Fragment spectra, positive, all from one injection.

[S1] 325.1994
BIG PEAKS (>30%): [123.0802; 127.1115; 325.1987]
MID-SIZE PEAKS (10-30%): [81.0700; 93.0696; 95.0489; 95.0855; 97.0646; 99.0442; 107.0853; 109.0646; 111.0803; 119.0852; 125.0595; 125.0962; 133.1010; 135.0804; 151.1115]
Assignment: No confident match or formula. Retention 3.6 min.

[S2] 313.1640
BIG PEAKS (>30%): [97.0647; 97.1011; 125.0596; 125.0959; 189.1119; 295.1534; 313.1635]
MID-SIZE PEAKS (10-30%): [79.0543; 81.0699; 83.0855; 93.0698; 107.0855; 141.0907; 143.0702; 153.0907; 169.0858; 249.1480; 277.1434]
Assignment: Ion formula C16H25O6+; adduct and structure open. Retention 3.7 min.
Peak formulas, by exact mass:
- 313.1635 = C16H25O6+ precursor
- 295.1534 = C16H23O5+ (loss of H2O)
- 277.1434 = C16H21O4+ (loss of 2 H2O)
- 249.1480 = C15H21O3+ (loss of CH2O2 + H2O)
- 189.1119 = C9H17O4+
- 169.0858 = C9H13O3+
- 153.0907 = C9H13O2+
- 143.0702 = C7H11O3+
- 141.0907 = C8H13O2+
- 125.0959 = C8H13O+
- 125.0596 = C7H9O2+
- 107.0855 = C8H11+
- 97.1011 = C7H13+
- 97.0647 = C6H9O+
- 93.0698 = C7H9+
- 83.0855 = C6H11+
- 81.0699 = C6H9+
- 79.0543 = C6H7+

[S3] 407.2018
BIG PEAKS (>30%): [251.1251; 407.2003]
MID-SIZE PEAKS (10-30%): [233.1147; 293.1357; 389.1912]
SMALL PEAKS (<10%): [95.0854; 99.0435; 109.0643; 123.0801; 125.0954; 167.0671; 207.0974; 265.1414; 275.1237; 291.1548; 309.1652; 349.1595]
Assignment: Unknown. Retention 3.7 min.

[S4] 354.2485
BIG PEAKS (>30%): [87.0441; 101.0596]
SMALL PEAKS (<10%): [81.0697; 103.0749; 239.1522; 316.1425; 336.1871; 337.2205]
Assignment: Ion C16H36NO7+, likely [M+NH4]+ of C16H32O7; structure open. Retention 3.7 min.
Peak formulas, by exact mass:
- 103.0749 = C5H11O2+
- 101.0596 = C5H9O2+
- 87.0441 = C4H7O2+

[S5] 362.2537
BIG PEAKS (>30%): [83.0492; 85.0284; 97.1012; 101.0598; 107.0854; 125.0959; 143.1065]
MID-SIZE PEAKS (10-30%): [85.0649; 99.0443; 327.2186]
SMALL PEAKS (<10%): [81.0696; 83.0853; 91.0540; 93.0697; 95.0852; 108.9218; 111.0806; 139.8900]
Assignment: Ion formula C18H36NO6+; adduct and structure open. Retention 3.7 min.
Peak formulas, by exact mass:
- 143.1065 = C8H15O2+
- 125.0959 = C8H13O+
- 111.0806 = C7H11O+
- 107.0854 = C8H11+
- 101.0598 = C5H9O2+
- 99.0443 = C5H7O2+
- 97.1012 = C7H13+
- 95.0852 = C7H11+
- 93.0697 = C7H9+
- 91.0540 = C7H7+
- 85.0649 = C5H9O+
- 85.0284 = C4H5O2+
- 83.0853 = C6H11+
- 83.0492 = C5H7O+
- 81.0696 = C6H9+

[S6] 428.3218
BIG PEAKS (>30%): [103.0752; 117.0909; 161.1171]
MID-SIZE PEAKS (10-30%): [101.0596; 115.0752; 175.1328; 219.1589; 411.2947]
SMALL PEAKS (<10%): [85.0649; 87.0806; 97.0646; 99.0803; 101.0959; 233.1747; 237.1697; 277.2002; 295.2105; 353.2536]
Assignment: Ion C20H46NO8+, likely [M+NH4]+ of C20H42O8; structure open. Likely class: Glycerolipids. Retention 3.7 min.
Peak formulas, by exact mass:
- 411.2947 = C20H43O8+ (loss of NH3)
- 295.2105 = C14H31O6+
- 237.1697 = C11H25O5+
- 233.1747 = C12H25O4+
- 219.1589 = C11H23O4+
- 175.1328 = C9H19O3+
- 161.1171 = C8H17O3+
- 117.0909 = C6H13O2+
- 115.0752 = C6H11O2+
- 103.0752 = C5H11O2+
- 101.0596 = C5H9O2+
- 99.0803 = C6H11O+
- 87.0806 = C5H11O+

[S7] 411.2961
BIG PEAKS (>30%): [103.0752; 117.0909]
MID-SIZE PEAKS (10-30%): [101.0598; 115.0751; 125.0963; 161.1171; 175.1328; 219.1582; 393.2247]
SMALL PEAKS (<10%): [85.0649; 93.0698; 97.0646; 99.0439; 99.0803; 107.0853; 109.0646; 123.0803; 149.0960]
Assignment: Ion C20H43O8+, likely [M+H]+ of C20H42O8; structure open. Retention 3.7 min.
Peak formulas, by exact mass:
- 219.1582 = C11H23O4+
- 175.1328 = C9H19O3+
- 161.1171 = C8H17O3+
- 149.0960 = C10H13O+
- 125.0963 = C8H13O+
- 123.0803 = C8H11O+
- 117.0909 = C6H13O2+
- 115.0751 = C6H11O2+
- 109.0646 = C7H9O+
- 107.0853 = C8H11+
- 103.0752 = C5H11O2+
- 101.0598 = C5H9O2+
- 99.0803 = C6H11O+
- 99.0439 = C5H7O2+
- 97.0646 = C6H9O+
- 93.0698 = C7H9+
- 85.0649 = C5H9O+
Ranked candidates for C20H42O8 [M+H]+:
- CC(O)COC(C)COC(C)COC(C)COC(C)COC(C)COCCO (in silico), p=6%
- CC(CO)OCC(C)OCC(C)OCC(C)OCC(C)OCC(C)OCCO (in silico), p=5%
- CCOCC(O)COC(C)COC(C)COC(C)COC(C)COC(C)CO, p=3%
- not listed, p=86%

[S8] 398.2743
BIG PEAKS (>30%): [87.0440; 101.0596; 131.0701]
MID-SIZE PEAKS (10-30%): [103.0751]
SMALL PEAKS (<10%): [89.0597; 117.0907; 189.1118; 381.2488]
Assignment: Ion C18H40NO8+, likely [M+NH4]+ of C18H36O8; structure open. Retention 3.7 min.
Peak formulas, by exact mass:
- 381.2488 = C18H37O8+ (loss of NH3)
- 131.0701 = C6H11O3+
- 117.0907 = C6H13O2+
- 103.0751 = C5H11O2+
- 101.0596 = C5H9O2+
- 87.0440 = C4H7O2+

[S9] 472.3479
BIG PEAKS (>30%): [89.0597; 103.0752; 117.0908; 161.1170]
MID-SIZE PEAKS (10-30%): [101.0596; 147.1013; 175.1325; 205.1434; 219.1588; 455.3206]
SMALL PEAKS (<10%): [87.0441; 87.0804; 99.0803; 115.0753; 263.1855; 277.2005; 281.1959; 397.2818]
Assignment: Ion C22H50NO9+, likely [M+NH4]+ of C22H46O9; structure open. Likely class: Organooxygen compounds. Retention 3.8 min.
Peak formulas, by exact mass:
- 455.3206 = C22H47O9+ (loss of NH3)
- 281.1959 = C13H29O6+
- 219.1588 = C11H23O4+
- 205.1434 = C10H21O4+
- 175.1325 = C9H19O3+
- 161.1170 = C8H17O3+
- 147.1013 = C7H15O3+
- 117.0908 = C6H13O2+
- 115.0753 = C6H11O2+
- 103.0752 = C5H11O2+
- 101.0596 = C5H9O2+
- 99.0803 = C6H11O+
- 89.0597 = C4H9O2+
- 87.0441 = C4H7O2+

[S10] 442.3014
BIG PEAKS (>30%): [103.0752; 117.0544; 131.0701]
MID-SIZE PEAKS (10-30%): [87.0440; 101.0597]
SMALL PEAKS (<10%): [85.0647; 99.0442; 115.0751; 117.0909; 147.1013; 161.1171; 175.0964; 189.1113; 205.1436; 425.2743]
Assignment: Ion C20H44NO9+, likely [M+NH4]+ of C20H40O9; structure open. Retention 3.8 min.
Peak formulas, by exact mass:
- 425.2743 = C20H41O9+ (loss of NH3)
- 189.1113 = C9H17O4+
- 175.0964 = C8H15O4+
- 161.1171 = C8H17O3+
- 131.0701 = C6H11O3+
- 117.0909 = C6H13O2+
- 117.0544 = C5H9O3+
- 103.0752 = C5H11O2+
- 101.0597 = C5H9O2+
- 87.0440 = C4H7O2+

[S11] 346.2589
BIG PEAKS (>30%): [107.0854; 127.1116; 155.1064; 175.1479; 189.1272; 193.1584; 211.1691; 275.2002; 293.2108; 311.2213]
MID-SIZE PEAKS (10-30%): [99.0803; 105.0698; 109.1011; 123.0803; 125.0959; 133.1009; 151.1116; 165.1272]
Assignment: Ion C18H36NO5+, likely [M+NH4]+ of C18H32O5; structure open. Retention 3.8 min.
Peak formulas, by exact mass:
- 311.2213 = C18H31O4+ (loss of H2O + NH3)
- 293.2108 = C18H29O3+ (loss of 2 H2O + NH3)
- 275.2002 = C18H27O2+ (loss of H9NO3)
- 211.1691 = C13H23O2+
- 189.1272 = C13H17O+
- 175.1479 = C13H19+
- 165.1272 = C11H17O+
- 155.1064 = C9H15O2+
- 151.1116 = C10H15O+
- 133.1009 = C10H13+
- 127.1116 = C8H15O+
- 125.0959 = C8H13O+
- 123.0803 = C8H11O+
- 109.1011 = C8H13+
- 107.0854 = C8H11+
- 105.0698 = C8H9+
- 99.0803 = C6H11O+

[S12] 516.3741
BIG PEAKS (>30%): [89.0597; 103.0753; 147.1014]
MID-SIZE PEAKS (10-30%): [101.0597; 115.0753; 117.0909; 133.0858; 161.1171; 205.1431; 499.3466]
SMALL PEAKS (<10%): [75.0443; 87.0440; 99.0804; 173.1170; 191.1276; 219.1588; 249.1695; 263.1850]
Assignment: Ion C24H54NO10+, likely [M+NH4]+ of C24H50O10; structure open. Likely class: Organooxygen compounds. Retention 3.8 min.
Peak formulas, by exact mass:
- 499.3466 = C24H51O10+ (loss of NH3)
- 263.1850 = C13H27O5+
- 249.1695 = C12H25O5+
- 219.1588 = C11H23O4+
- 205.1431 = C10H21O4+
- 191.1276 = C9H19O4+
- 173.1170 = C9H17O3+
- 161.1171 = C8H17O3+
- 147.1014 = C7H15O3+
- 133.0858 = C6H13O3+
- 117.0909 = C6H13O2+
- 115.0753 = C6H11O2+
- 103.0753 = C5H11O2+
- 101.0597 = C5H9O2+
- 99.0804 = C6H11O+
- 89.0597 = C4H9O2+
- 87.0440 = C4H7O2+
- 75.0443 = C3H7O2+

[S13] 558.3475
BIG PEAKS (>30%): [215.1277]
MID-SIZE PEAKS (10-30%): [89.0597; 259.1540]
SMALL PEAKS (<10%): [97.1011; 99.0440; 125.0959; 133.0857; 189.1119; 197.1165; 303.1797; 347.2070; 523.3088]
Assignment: Ion C25H52NO12+, likely [M+NH4]+ of C25H48O12; structure open. Retention 3.8 min.
Peak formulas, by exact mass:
- 303.1797 = C15H27O6+
- 259.1540 = C13H23O5+
- 215.1277 = C11H19O4+
- 133.0857 = C6H13O3+
- 125.0959 = C8H13O+
- 97.1011 = C7H13+
- 89.0597 = C4H9O2+
Ranked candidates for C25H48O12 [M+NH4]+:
- O=C(O)CCCCCCCC(=O)OCCOCCOCCOCCOCCOCCOCCOCCO (in silico), p=13%
- O=C(CCCCCCCC(=O)OCCOCCOCCOCCO)OCCOCCOCCOCCO (in silico), p=9%
- not listed, p=78%

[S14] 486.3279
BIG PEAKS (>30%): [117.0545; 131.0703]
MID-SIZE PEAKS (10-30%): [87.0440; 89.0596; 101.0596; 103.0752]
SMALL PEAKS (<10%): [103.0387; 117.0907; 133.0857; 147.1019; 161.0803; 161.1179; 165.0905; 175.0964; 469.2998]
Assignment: Ion C22H48NO10+, likely [M+NH4]+ of C22H44O10; structure open. Likely class: Carboxylic acids and derivatives. Retention 3.8 min.
Peak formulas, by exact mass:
- 147.1019 = C7H15O3+
- 133.0857 = C6H13O3+
- 131.0703 = C6H11O3+
- 117.0545 = C5H9O3+
- 103.0752 = C5H11O2+
- 101.0596 = C5H9O2+
- 89.0596 = C4H9O2+
- 87.0440 = C4H7O2+
Ranked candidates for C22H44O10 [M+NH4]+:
- COCCOCCOCCOCCOCCOCCOCCOCCC(=O)OC(C)(C)C, p=16%
- CCCCOCCOCCOCCOCCOCCOCCOCCOCCC(=O)OC, p=11%
- CCOC(=O)CCOCCOCCOCCOCCOCCOCCOCCOC(C)C, p=5%
- not listed, p=68%

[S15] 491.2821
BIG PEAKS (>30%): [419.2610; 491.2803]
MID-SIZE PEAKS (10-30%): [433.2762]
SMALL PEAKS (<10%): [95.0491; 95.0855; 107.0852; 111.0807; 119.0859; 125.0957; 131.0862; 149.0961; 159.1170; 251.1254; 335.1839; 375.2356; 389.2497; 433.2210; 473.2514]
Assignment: Ion C22H44NaO10+, likely [M+Na]+ of C22H44O10; structure open. Likely class: Carboxylic acids and derivatives. This ion alone may not settle the call. Retention 3.8 min.
Peak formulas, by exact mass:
- 491.2803 = C22H44NaO10+ precursor
- 433.2762 = C20H42NaO8+ (loss of C2H2O2)
- 419.2610 = C19H40NaO8+ (loss of C3H4O2)
- 335.1839 = C19H27O5+

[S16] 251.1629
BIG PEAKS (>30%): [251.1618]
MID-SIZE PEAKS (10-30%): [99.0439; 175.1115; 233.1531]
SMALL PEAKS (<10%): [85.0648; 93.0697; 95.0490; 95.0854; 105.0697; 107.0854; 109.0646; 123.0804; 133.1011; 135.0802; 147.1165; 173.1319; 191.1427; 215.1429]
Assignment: Unknown. Retention 3.9 min.

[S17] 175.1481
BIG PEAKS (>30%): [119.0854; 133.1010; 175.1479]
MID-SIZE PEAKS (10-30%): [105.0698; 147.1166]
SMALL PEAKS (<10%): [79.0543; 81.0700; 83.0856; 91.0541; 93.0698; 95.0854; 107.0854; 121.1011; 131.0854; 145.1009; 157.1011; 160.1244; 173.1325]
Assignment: Ion formula C13H19+; adduct and structure open. Retention 3.9 min.
Peak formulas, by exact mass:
- 175.1479 = C13H19+ precursor
- 147.1166 = C11H15+ (loss of C2H4)
- 133.1010 = C10H13+ (loss of C3H6)
- 131.0854 = C10H11+ (loss of C3H8)
- 119.0854 = C9H11+ (loss of C4H8)
- 107.0854 = C8H11+ (loss of C5H8)
- 105.0698 = C8H9+ (loss of C5H10)
- 95.0854 = C7H11+ (loss of C6H8)
- 93.0698 = C7H9+ (loss of C6H10)
- 91.0541 = C7H7+ (loss of C6H12)
- 81.0700 = C6H9+ (loss of C7H10)

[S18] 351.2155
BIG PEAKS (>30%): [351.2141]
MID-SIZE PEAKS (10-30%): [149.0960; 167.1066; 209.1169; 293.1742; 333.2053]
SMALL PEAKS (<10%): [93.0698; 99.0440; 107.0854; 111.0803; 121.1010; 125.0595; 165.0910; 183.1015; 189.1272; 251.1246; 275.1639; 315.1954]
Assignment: Unassigned. Retention 3.9 min.

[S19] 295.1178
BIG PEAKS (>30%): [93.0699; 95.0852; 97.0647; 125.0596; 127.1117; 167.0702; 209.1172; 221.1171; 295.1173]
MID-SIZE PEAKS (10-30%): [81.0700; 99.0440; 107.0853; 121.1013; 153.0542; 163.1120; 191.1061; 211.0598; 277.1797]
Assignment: Ion formula probably C15H19O6+. Retention 3.9 min.
Peak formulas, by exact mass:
- 295.1173 = C15H19O6+ precursor
- 221.1171 = C13H17O3+ (loss of C2H2O3)
- 211.0598 = C10H11O5+ (loss of C5H8O)
- 209.1172 = C12H17O3+ (loss of C3H2O3)
- 191.1061 = C12H15O2+
- 167.0702 = C9H11O3+
- 163.1120 = C11H15O+
- 153.0542 = C8H9O3+
- 127.1117 = C8H15O+
- 125.0596 = C7H9O2+
- 121.1013 = C9H13+
- 107.0853 = C8H11+
- 99.0440 = C5H7O2+
- 97.0647 = C6H9O+
- 95.0852 = C7H11+
- 93.0699 = C7H9+
- 81.0700 = C6H9+
Ranked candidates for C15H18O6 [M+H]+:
- Tutin, C=C(C)C1C2OC(=O)C1C1(O)C3OC3C3(CO3)C1(C)C2O, p=12%
- Corianin, C=C(C)C1C2OC(=O)C1C1(O)C3OC3C3(O)COC2C31C, p=4%
- not listed, p=84%

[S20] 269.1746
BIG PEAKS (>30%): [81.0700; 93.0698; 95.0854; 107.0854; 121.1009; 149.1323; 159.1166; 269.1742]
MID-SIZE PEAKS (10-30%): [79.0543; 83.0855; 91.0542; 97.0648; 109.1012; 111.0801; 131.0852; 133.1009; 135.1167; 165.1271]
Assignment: Ion formula C15H25O4+; adduct and structure open. Retention 4.0 min.
Peak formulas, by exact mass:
- 269.1742 = C15H25O4+ precursor
- 165.1271 = C11H17O+
- 159.1166 = C12H15+
- 149.1323 = C11H17+
- 135.1167 = C10H15+
- 133.1009 = C10H13+
- 131.0852 = C10H11+
- 121.1009 = C9H13+
- 111.0801 = C7H11O+
- 109.1012 = C8H13+
- 107.0854 = C8H11+
- 97.0648 = C6H9O+
- 95.0854 = C7H11+
- 93.0698 = C7H9+
- 91.0542 = C7H7+
- 83.0855 = C6H11+
- 81.0700 = C6H9+
- 79.0543 = C6H7+

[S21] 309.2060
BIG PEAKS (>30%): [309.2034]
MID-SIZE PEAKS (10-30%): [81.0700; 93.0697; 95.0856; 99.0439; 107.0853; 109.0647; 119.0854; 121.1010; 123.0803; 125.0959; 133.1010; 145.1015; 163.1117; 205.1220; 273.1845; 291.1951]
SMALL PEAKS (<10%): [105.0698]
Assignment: No confident match or formula. Retention 4.0 min.

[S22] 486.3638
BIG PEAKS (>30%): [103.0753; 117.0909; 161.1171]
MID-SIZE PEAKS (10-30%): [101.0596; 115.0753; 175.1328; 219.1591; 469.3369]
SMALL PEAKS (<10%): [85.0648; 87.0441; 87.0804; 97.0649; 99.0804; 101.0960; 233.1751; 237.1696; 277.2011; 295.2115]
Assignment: Ion C23H52NO9+, likely [M+NH4]+ of C23H48O9; structure open. Retention 4.0 min.
Peak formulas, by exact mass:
- 469.3369 = C23H49O9+ (loss of NH3)
- 295.2115 = C14H31O6+
- 233.1751 = C12H25O4+
- 219.1591 = C11H23O4+
- 175.1328 = C9H19O3+
- 161.1171 = C8H17O3+
- 117.0909 = C6H13O2+
- 115.0753 = C6H11O2+
- 103.0753 = C5H11O2+
- 101.0596 = C5H9O2+
- 99.0804 = C6H11O+
- 97.0649 = C6H9O+

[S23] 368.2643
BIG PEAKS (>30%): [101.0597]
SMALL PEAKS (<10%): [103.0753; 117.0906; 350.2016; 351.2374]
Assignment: Ion C17H38NO7+, likely [M+NH4]+ of C17H34O7; structure open. Retention 4.1 min.
Peak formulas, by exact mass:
- 101.0597 = C5H9O2+
Ranked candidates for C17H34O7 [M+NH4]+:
- CC(=O)OCC(C)OCC(C)OCC(C)OCC(C)OCC(C)O (in silico), p=8%
- CC(=O)OCCCOCCCOCCCOCCCOCCCO (in silico), p=5%
- CC(=O)OC(C)COC(C)COC(C)COC(C)COC(C)CO (in silico), p=3%
- not listed, p=84%

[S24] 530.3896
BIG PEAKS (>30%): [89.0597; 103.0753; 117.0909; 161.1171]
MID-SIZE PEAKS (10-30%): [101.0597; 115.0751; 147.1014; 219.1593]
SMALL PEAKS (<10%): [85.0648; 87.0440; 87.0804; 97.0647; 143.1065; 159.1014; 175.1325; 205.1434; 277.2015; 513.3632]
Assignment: Ion C25H56NO10+, likely [M+NH4]+ of C25H52O10; structure open. Likely class: Organooxygen compounds. Retention 4.1 min.
Peak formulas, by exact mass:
- 513.3632 = C25H53O10+ (loss of NH3)
- 277.2015 = C14H29O5+
- 219.1593 = C11H23O4+
- 205.1434 = C10H21O4+
- 175.1325 = C9H19O3+
- 161.1171 = C8H17O3+
- 147.1014 = C7H15O3+
- 117.0909 = C6H13O2+
- 115.0751 = C6H11O2+
- 103.0753 = C5H11O2+
- 101.0597 = C5H9O2+
- 97.0647 = C6H9O+
- 89.0597 = C4H9O2+
- 87.0804 = C5H11O+

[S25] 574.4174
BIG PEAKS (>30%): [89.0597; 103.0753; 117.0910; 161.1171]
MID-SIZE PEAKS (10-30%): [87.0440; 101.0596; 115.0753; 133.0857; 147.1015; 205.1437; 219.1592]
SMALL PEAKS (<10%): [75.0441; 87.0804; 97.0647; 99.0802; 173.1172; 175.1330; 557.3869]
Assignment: Ion C27H60NO11+, likely [M+NH4]+ of C27H56O11; structure open. Likely class: Organooxygen compounds. Retention 4.1 min.
Peak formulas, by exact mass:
- 557.3869 = C27H57O11+ (loss of NH3)
- 219.1592 = C11H23O4+
- 205.1437 = C10H21O4+
- 175.1330 = C9H19O3+
- 173.1172 = C9H17O3+
- 161.1171 = C8H17O3+
- 147.1015 = C7H15O3+
- 133.0857 = C6H13O3+
- 117.0910 = C6H13O2+
- 115.0753 = C6H11O2+
- 103.0753 = C5H11O2+
- 101.0596 = C5H9O2+
- 99.0802 = C6H11O+
- 97.0647 = C6H9O+
- 89.0597 = C4H9O2+
- 87.0804 = C5H11O+
- 87.0440 = C4H7O2+
- 75.0441 = C3H7O2+

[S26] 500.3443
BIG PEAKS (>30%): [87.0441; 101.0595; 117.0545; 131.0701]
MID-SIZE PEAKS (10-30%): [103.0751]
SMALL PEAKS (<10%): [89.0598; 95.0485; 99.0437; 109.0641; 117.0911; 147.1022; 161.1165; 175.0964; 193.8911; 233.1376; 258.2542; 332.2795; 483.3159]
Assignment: Ion C23H50NO10+, likely [M+NH4]+ of C23H46O10; structure open. Retention 4.1 min.
Peak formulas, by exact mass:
- 483.3159 = C23H47O10+ (loss of NH3)
- 175.0964 = C8H15O4+
- 131.0701 = C6H11O3+
- 117.0911 = C6H13O2+
- 117.0545 = C5H9O3+
- 103.0751 = C5H11O2+
- 101.0595 = C5H9O2+
- 99.0437 = C5H7O2+
- 87.0441 = C4H7O2+

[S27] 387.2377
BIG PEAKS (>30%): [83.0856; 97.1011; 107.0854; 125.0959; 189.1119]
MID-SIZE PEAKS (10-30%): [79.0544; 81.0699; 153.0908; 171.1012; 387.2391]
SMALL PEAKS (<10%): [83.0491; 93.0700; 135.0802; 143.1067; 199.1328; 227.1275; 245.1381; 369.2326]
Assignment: Ion formula C20H35O7+; adduct and structure open. Retention 4.1 min.
Peak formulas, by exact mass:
- 387.2391 = C20H35O7+ precursor
- 245.1381 = C12H21O5+
- 227.1275 = C12H19O4+
- 189.1119 = C9H17O4+
- 171.1012 = C9H15O3+
- 153.0908 = C9H13O2+
- 143.1067 = C8H15O2+
- 135.0802 = C9H11O+
- 125.0959 = C8H13O+
- 107.0854 = C8H11+
- 97.1011 = C7H13+
- 93.0700 = C7H9+
- 83.0856 = C6H11+
- 83.0491 = C5H7O+
- 81.0699 = C6H9+
- 79.0544 = C6H7+

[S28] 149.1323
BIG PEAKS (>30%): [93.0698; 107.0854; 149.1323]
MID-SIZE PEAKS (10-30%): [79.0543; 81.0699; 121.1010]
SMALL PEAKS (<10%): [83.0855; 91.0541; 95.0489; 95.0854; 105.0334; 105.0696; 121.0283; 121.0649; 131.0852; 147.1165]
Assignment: Ion formula C11H17+; adduct and structure open. Retention 4.2 min.
Peak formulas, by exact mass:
- 149.1323 = C11H17+ precursor
- 121.1010 = C9H13+ (loss of C2H4)
- 107.0854 = C8H11+ (loss of C3H6)
- 105.0696 = C8H9+ (loss of C3H8)
- 95.0854 = C7H11+ (loss of C4H6)
- 93.0698 = C7H9+ (loss of C4H8)
- 91.0541 = C7H7+ (loss of C4H10)
- 83.0855 = C6H11+ (loss of C5H6)
- 81.0699 = C6H9+ (loss of C5H8)
- 79.0543 = C6H7+ (loss of C5H10)

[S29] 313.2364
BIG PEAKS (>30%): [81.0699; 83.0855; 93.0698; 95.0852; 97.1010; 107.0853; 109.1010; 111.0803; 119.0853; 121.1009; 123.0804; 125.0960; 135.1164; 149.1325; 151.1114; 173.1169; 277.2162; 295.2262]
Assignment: Level 3: related to FA 18:2;O, with +O (+15.9949 Da). Formula C18H32O4, [M+H]+. The link is tentative. Retention 4.2 min.
Peak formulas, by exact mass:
- 295.2262 = C18H31O3+ (loss of H2O)
- 277.2162 = C18H29O2+ (loss of 2 H2O)
- 151.1114 = C10H15O+
- 149.1325 = C11H17+
- 135.1164 = C10H15+
- 125.0960 = C8H13O+
- 123.0804 = C8H11O+
- 121.1009 = C9H13+
- 119.0853 = C9H11+
- 111.0803 = C7H11O+
- 109.1010 = C8H13+
- 107.0853 = C8H11+
- 97.1010 = C7H13+
- 95.0852 = C7H11+
- 93.0698 = C7H9+
- 83.0855 = C6H11+
- 81.0699 = C6H9+

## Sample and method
Study organism: Homo sapiens
Instrument: Q Exactive
Sample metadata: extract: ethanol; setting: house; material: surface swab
Data set: Homechem LCMS data
